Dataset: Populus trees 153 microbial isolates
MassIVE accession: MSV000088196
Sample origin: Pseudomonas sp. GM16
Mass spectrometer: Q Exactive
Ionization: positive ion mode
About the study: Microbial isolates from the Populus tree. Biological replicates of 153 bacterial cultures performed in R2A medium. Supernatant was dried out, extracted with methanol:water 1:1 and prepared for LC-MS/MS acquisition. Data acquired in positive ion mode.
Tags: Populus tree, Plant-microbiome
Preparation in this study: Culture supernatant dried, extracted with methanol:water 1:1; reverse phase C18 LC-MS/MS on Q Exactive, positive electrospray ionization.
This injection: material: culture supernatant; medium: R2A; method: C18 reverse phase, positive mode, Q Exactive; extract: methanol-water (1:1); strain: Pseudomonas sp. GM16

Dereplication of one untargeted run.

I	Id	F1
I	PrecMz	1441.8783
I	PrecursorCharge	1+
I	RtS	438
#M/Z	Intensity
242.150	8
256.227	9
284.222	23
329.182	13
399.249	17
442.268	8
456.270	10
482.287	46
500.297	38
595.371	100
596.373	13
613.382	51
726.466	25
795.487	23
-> No confident match or formula.

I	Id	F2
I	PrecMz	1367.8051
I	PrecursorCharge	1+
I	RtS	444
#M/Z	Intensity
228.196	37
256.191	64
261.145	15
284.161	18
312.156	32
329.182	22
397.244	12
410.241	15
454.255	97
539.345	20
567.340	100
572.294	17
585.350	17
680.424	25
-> Not annotated.

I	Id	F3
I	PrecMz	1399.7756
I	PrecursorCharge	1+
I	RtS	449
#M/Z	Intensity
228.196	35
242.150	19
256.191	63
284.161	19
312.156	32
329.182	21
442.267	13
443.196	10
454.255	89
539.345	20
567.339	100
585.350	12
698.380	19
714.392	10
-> Unknown.

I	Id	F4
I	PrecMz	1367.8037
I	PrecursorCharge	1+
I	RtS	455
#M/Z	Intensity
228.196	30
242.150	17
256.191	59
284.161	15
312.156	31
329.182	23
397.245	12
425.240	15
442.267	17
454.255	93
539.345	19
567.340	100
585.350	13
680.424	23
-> No confident match or formula.

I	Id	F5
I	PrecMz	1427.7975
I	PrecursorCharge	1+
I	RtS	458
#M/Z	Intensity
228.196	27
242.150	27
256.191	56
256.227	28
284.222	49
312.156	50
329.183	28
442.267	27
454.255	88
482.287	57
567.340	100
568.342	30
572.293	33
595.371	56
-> Not annotated.

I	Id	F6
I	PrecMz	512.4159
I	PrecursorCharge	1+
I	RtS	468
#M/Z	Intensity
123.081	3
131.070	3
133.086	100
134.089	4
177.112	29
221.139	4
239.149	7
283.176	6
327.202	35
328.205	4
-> C26H58NO8+; most likely C26H54O8 as [M+NH4]+. No structure assigned. Class: Organooxygen compounds.
Annotated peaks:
- m/z 327.202 C14H31O8+ loss of C12H27N
- m/z 283.176 C12H27O7+
- m/z 239.149 C10H23O6+
- m/z 221.139 C10H21O5+
- m/z 177.112 C8H17O4+
- m/z 133.086 C6H13O3+
Ranked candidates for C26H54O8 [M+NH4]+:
- Dodecylheptaglycol, CCCCCCCCCCCCOCCOCCOCCOCCOCCOCCOCCO 38%
- CCCCCCCCCCC(C)OCCOCCOCCOCCOCCOCCOCCO (in silico) 4%
- CCCCCCCC(CCCC)OCCOCCOCCOCCOCCOCCOCCO 4%
- other 54%

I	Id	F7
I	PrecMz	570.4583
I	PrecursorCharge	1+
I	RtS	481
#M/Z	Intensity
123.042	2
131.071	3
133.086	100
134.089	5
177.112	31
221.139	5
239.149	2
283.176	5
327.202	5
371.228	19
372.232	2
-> C29H64NO9+; most likely C29H60O9 as [M+NH4]+. No structure assigned. Class: Organooxygen compounds.
Annotated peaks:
- m/z 371.228 C16H35O9+ loss of C13H29N
- m/z 327.202 C14H31O8+
- m/z 283.176 C12H27O7+
- m/z 221.139 C10H21O5+
- m/z 177.112 C8H17O4+
- m/z 133.086 C6H13O3+
Ranked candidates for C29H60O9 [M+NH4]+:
- CCCCCCCCCCCC(C)OCCOCCOCCOCCOCCOCCOCCOCCO 27%
- CCCCCCCCCCCCCOCCOCCOCCOCCOCCOCCOCCOCCO 18%
- other 55%

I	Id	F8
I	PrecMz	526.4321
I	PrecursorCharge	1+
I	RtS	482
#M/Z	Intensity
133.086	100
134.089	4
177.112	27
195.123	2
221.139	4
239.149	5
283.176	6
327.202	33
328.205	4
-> C27H60NO8+; most likely C27H56O8 as [M+NH4]+. No structure assigned. Class: Organooxygen compounds.
Annotated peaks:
- m/z 327.202 C14H31O8+ loss of C13H29N
- m/z 283.176 C12H27O7+
- m/z 239.149 C10H23O6+
Ranked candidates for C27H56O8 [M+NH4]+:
- CCCCCCCCCCCCCOCCOCCOCCOCCOCCOCCOCCO 17%
- CCCCCCCCCCCC(C)OCCOCCOCCOCCOCCOCCOCCO (in silico) 9%
- other 74%

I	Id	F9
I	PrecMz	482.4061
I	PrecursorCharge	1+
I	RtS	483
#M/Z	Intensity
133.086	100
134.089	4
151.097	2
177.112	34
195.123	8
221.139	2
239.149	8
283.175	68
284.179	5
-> C25H56NO7+; most likely C25H52O7 as [M+NH4]+. No structure assigned. Class: Organooxygen compounds.
Annotated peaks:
- m/z 283.175 C12H27O7+ loss of C13H29N
- m/z 239.149 C10H23O6+
- m/z 195.123 C8H19O5+
Ranked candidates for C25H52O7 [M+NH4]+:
- CCCCCCCCCCCCCOCCOCCOCCOCCOCCOCCO 24%
- CCCCCCCCCCCC(C)OCCOCCOCCOCCOCCOCCO (in silico) 8%
- other 68%

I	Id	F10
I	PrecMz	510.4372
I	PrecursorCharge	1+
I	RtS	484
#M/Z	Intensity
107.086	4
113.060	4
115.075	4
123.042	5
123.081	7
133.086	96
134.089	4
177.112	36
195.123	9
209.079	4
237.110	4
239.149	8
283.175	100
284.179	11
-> C27H60NO7+; most likely C27H56O7 as [M+NH4]+. No structure assigned.
Annotated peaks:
- m/z 283.175 C12H27O7+
- m/z 239.149 C10H23O6+
- m/z 195.123 C8H19O5+
- m/z 123.081 C8H11O+
- m/z 107.086 C8H11+
Ranked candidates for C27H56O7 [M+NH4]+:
- CCCCCCCCCCCCCCCOCCOCCOCCOCCOCCOCCO 33%
- CCCCCCCCCCCCCC(C)OCCOCCOCCOCCOCCOCCO (in silico) 6%
- other 61%

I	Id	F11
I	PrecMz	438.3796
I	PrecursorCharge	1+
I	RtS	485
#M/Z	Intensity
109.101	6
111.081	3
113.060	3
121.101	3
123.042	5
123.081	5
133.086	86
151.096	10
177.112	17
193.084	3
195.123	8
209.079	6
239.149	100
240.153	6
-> C23H52NO6+; most likely C23H48O6 as [M+NH4]+. No structure assigned. Class: Organooxygen compounds.
Annotated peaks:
- m/z 239.149 C10H23O6+ loss of C13H29N
- m/z 195.123 C8H19O5+
- m/z 151.096 C6H15O4+
- m/z 123.081 C8H11O+
- m/z 109.101 C8H13+
Ranked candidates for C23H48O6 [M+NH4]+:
- 2-[2-[2-[2-(2-tridecoxyethoxy)ethoxy]ethoxy]ethoxy]ethanol, CCCCCCCCCCCCCOCCOCCOCCOCCOCCO 13%
- CCCCCCCCCCCC(C)OCCOCCOCCOCCOCCO (in silico) 12%
- other 75%

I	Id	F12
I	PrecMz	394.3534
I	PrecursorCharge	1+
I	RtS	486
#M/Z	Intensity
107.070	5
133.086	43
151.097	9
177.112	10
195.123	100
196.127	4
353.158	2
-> C21H48NO5+; most likely C21H44O5 as [M+NH4]+. No structure assigned. Class: Organooxygen compounds.
Annotated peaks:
- m/z 195.123 C8H19O5+ loss of C13H29N
- m/z 151.097 C6H15O4+
- m/z 107.070 C4H11O3+
Ranked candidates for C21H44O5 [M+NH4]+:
- 2-[2-[2-(2-tridecoxyethoxy)ethoxy]ethoxy]ethanol, CCCCCCCCCCCCCOCCOCCOCCOCCO 43%
- 2-[2-[2-(2-tridecan-7-yloxyethoxy)ethoxy]ethoxy]ethanol, CCCCCCC(CCCCCC)OCCOCCOCCOCCO 3%
- CCCCCCCCCCCC(C)OCCOCCOCCOCCO (in silico) 3%
- other 51%

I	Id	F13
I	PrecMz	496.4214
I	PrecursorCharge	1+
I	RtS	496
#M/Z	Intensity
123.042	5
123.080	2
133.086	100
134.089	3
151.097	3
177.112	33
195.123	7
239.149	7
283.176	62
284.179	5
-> C26H58NO7+; most likely C26H54O7 as [M+NH4]+. No structure assigned. Class: Organooxygen compounds.
Annotated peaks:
- m/z 283.176 C12H27O7+
- m/z 239.149 C10H23O6+
- m/z 195.123 C8H19O5+
Ranked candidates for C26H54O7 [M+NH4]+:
- 3,6,9,12,15,18-Hexaoxadotriacontan-1-ol, CCCCCCCCCCCCCCOCCOCCOCCOCCOCCOCCO 43%
- CCCCCCCCCCCCC(C)OCCOCCOCCOCCOCCOCCO (in silico) 7%
- other 50%

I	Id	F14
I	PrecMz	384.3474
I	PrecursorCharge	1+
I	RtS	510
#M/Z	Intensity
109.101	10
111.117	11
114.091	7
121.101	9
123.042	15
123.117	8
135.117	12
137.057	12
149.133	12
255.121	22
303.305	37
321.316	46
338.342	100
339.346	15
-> C23H46NO3+; most likely C23H45NO3 as [M+H]+. No structure assigned.
Annotated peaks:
- m/z 338.342 C22H44NO+ loss of CH2O2
- m/z 321.316 C22H41O+ loss of CH5NO2
- m/z 303.305 C22H39+ loss of CH7NO3
- m/z 149.133 C11H17+
- m/z 135.117 C10H15+
- m/z 123.117 C9H15+
- m/z 121.101 C9H13+
- m/z 114.091 C6H12NO+
- m/z 111.117 C8H15+
- m/z 109.101 C8H13+

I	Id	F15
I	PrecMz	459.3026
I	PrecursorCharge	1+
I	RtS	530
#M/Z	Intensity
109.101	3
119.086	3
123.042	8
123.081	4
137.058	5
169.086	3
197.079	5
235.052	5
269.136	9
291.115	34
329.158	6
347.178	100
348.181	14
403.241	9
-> C28H44O3P+; most likely C28H43O3P as [M+H]+. No structure assigned. Class: Benzene and substituted derivatives.
Annotated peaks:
- m/z 403.241 C24H36O3P+ loss of C4H8
- m/z 347.178 C20H28O3P+ loss of C8H16
- m/z 291.115 C16H20O3P+ loss of C12H24
- m/z 235.052 C12H12O3P+
Ranked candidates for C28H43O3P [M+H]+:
- bis(2,4-ditert-butylphenyl) hydrogen phosphite, CC(C)(C)c1ccc(OP(O)Oc2ccc(C(C)(C)C)cc2C(C)(C)C)c(C(C)(C)C)c1 47%
- bis(3,4-ditert-butylphenyl) hydrogen phosphite, CC(C)(C)c1ccc(OP(O)Oc2ccc(C(C)(C)C)c(C(C)(C)C)c2)cc1C(C)(C)C 4%
- bis(2,6-ditert-butylphenyl) hydrogen phosphite, CC(C)(C)c1cccc(C(C)(C)C)c1OP(O)Oc1c(C(C)(C)C)cccc1C(C)(C)C 4%
- other 45%

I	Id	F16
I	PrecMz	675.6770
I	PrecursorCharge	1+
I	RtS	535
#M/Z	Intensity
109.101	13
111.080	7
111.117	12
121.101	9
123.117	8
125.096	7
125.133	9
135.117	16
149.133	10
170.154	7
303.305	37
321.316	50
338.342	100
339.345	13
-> Composition C44H87N2O2+; not identified further.
Annotated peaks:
- m/z 338.342 C22H44NO+
- m/z 321.316 C22H41O+
- m/z 303.305 C22H39+
- m/z 170.154 C10H20NO+
- m/z 149.133 C11H17+
- m/z 135.117 C10H15+
- m/z 125.133 C9H17+
- m/z 125.096 C8H13O+
- m/z 123.117 C9H15+
- m/z 121.101 C9H13+
- m/z 111.117 C8H15+
- m/z 111.080 C7H11O+
- m/z 109.101 C8H13+

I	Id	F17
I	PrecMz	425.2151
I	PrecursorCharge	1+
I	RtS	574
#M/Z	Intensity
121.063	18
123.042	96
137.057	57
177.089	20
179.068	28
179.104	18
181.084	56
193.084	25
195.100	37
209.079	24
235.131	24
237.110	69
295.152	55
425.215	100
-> C20H34NaO8+; most likely C20H34O8 as [M+Na]+. No structure assigned.
Annotated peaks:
- m/z 425.215 C20H34NaO8+ (precursor)
- m/z 295.152 C14H24NaO5+ loss of C6H10O3
- m/z 237.110 C11H18NaO4+ loss of C9H16O4
- m/z 235.131 C12H20NaO3+ loss of C8H14O5
- m/z 209.079 C9H14NaO4+
- m/z 195.100 C9H16NaO3+
- m/z 193.084 C9H14NaO3+
- m/z 181.084 C8H14NaO3+
- m/z 179.104 C9H16NaO2+
- m/z 179.068 C8H12NaO3+
- m/z 177.089 C9H14NaO2+
- m/z 137.057 C6H10NaO2+
- m/z 123.042 C5H8NaO2+
- m/z 121.063 C6H10NaO+

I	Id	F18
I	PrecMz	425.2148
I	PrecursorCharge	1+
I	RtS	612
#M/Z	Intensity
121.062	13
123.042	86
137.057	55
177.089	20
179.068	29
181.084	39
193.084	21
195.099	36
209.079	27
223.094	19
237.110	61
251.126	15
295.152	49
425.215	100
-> C20H34NaO8+; most likely C20H34O8 as [M+Na]+. No structure assigned.
Annotated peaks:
- m/z 425.215 C20H34NaO8+ (precursor)
- m/z 295.152 C14H24NaO5+ loss of C6H10O3
- m/z 251.126 C12H20NaO4+ loss of C8H14O4
- m/z 237.110 C11H18NaO4+ loss of C9H16O4
- m/z 223.094 C10H16NaO4+
- m/z 209.079 C9H14NaO4+
- m/z 195.099 C9H16NaO3+
- m/z 193.084 C9H14NaO3+
- m/z 181.084 C8H14NaO3+
- m/z 179.068 C8H12NaO3+
- m/z 177.089 C9H14NaO2+
- m/z 137.057 C6H10NaO2+
- m/z 123.042 C5H8NaO2+
- m/z 121.062 C6H10NaO+

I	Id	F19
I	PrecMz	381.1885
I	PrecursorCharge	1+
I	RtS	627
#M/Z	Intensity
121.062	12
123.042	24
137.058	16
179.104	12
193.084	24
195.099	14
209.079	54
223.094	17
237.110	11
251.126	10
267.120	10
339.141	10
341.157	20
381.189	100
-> C18H30NaO7+; most likely C18H30O7 as [M+Na]+. No structure assigned.
Annotated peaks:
- m/z 381.189 C18H30NaO7+ (precursor)
- m/z 341.157 C15H26NaO7+ loss of C3H4
- m/z 339.141 C15H24NaO7+ loss of C3H6
- m/z 267.120 C12H20NaO5+ loss of C6H10O2
- m/z 251.126 C12H20NaO4+ loss of C6H10O3
- m/z 237.110 C11H18NaO4+ loss of C7H12O3
- m/z 223.094 C10H16NaO4+ loss of C8H14O3
- m/z 209.079 C9H14NaO4+ loss of C9H16O3
- m/z 195.099 C9H16NaO3+ loss of C9H14O4
- m/z 193.084 C9H14NaO3+ loss of C9H16O4
- m/z 179.104 C9H16NaO2+
- m/z 137.058 C6H10NaO2+
- m/z 123.042 C5H8NaO2+
- m/z 121.062 C6H10NaO+
